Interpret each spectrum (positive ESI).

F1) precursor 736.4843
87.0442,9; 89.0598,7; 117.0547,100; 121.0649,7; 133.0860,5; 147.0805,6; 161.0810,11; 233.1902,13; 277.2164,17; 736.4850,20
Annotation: Ion C37H70NO13+, likely [M+NH4]+ of C37H66O13; structure open. RT 642 s.
Candidates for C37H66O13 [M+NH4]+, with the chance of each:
21% CCCCCCCCc1ccc(OCCOCCOCCOCCOCCOCCOCCOCCOCCOCCOCC(=O)OC)cc1
7% COC(=O)COCCOCCOCCOCCOCCOCCOCCOCCOCCOCCOc1ccc(C(C)(C)CC(C)(C)C)cc1 (in silico)
72% not listed
Peak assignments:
736.4850: precursor
277.2164: C18H29O2+
233.1902: C16H25O+
161.0810: C7H13O4+
147.0805: C10H11O+
133.0860: C6H13O3+
121.0649: C8H9O+
117.0547: C5H9O3+
89.0598: C4H9O2+
87.0442: C4H7O2+

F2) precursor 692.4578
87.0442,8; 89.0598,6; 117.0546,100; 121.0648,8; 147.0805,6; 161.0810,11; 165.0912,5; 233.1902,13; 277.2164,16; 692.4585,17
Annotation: Ion C35H66NO12+, likely [M+NH4]+ of C35H62O12; structure open. Class: Benzene and substituted derivatives. RT 644 s.
Candidates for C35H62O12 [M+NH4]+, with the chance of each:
20% COC(=O)COCCOCCOCCOCCOCCOCCOCCOCCOCCOc1ccc(C(C)(C)CC(C)(C)C)cc1 (in silico)
6% CCCCCCCCc1ccc(OCCOCCOCCOCCOCCOCCOCCOCCOCCOCC(=O)OC)cc1
74% not listed
Peak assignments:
692.4585: precursor
277.2164: C18H29O2+
233.1902: C16H25O+
165.0912: C10H13O2+
161.0810: C7H13O4+
147.0805: C10H11O+
121.0648: C8H9O+
117.0546: C5H9O3+
89.0598: C4H9O2+
87.0442: C4H7O2+

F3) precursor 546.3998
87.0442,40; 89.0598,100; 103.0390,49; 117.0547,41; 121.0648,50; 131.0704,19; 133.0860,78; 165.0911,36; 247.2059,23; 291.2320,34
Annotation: Level 3: related to the [M+NH4]+ ion of Nonoxynol-9, CCCCCCCCCc1ccc(OCCOCCOCCOCCOCCOCCOCCOCCOCCO)cc1, with -C4H8O2 (-88.0524 Da). So [M+NH4]+ of C29H52O8. Treat the relationship as a lead only. RT 647 s.
Peak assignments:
291.2320: C19H31O2+
247.2059: C17H27O+
165.0911: C10H13O2+
131.0704: C6H11O3+
121.0648: C8H9O+
87.0442: C4H7O2+

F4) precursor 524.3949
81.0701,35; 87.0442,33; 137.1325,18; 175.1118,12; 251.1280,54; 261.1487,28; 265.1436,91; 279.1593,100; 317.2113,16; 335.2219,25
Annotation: Ion formula probably C30H54NO6+. RT 671 s.
Peak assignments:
335.2219: C20H31O4+
279.1593: C16H23O4+
265.1436: C15H21O4+
261.1487: C16H21O3+
251.1280: C14H19O4+
175.1118: C12H15O+
137.1325: C10H17+
87.0442: C4H7O2+
81.0701: C6H9+

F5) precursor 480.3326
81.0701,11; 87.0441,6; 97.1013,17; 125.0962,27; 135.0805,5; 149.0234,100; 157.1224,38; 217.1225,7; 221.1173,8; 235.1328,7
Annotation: Ion C27H46NO6+, likely [M+NH4]+ of C27H42O6; structure open. RT 674 s.
Peak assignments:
235.1328: C14H19O3+
221.1173: C13H17O3+
217.1225: C14H17O2+
157.1224: C9H17O2+
149.0234: C8H5O3+
135.0805: C9H11O+
125.0962: C8H13O+
97.1013: C7H13+
87.0441: C4H7O2+
81.0701: C6H9+

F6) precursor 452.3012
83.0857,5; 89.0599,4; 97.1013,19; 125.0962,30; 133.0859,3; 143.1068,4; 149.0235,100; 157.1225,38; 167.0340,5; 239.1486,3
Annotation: Ion formula probably C25H42NO6+. RT 675 s.
Peak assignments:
167.0340: C8H7O4+
157.1225: C9H17O2+
149.0235: C8H5O3+
125.0962: C8H13O+
97.1013: C7H13+
83.0857: C6H11+

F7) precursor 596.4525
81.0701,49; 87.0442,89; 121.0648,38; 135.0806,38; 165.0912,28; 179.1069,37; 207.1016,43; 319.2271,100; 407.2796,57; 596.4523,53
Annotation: Ion formula probably C34H62NO7+. RT 715 s.
Peak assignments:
596.4523: precursor
407.2796: C24H39O5+
319.2271: C20H31O3+
207.1016: C12H15O3+
179.1069: C11H15O2+
165.0912: C10H13O2+
135.0806: C9H11O+
121.0648: C8H9O+
87.0442: C4H7O2+
81.0701: C6H9+

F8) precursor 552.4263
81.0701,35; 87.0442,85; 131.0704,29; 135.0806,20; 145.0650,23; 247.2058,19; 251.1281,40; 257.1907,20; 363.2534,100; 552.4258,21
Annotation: Ion C32H58NO6+, likely [M+NH4]+ of C32H54O6; structure open. RT 718 s.
Peak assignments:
552.4258: precursor
363.2534: C22H35O4+
257.1907: C18H25O+
251.1281: C14H19O4+
247.2058: C17H27O+
145.0650: C10H9O+
135.0806: C9H11O+
131.0704: C6H11O3+
87.0442: C4H7O2+
81.0701: C6H9+

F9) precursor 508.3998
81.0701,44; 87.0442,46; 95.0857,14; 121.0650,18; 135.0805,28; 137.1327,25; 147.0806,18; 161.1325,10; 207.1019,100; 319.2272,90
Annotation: Ion formula probably C30H54NO5+. RT 723 s.
Peak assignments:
319.2272: C20H31O3+
207.1019: C12H15O3+
161.1325: C12H17+
147.0806: C10H11O+
137.1327: C10H17+
135.0805: C9H11O+
121.0650: C8H9O+
95.0857: C7H11+
87.0442: C4H7O2+
81.0701: C6H9+

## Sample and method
Source given for the study: environmental samples
Acquired on: Q Exactive
Study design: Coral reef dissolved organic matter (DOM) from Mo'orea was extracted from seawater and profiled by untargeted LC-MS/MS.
Material: seawater DOM (PPL extract)
Method: Q Exactive LC-MS/MS, PPL extract
Setting: coral reef, Mo'orea
Dataset: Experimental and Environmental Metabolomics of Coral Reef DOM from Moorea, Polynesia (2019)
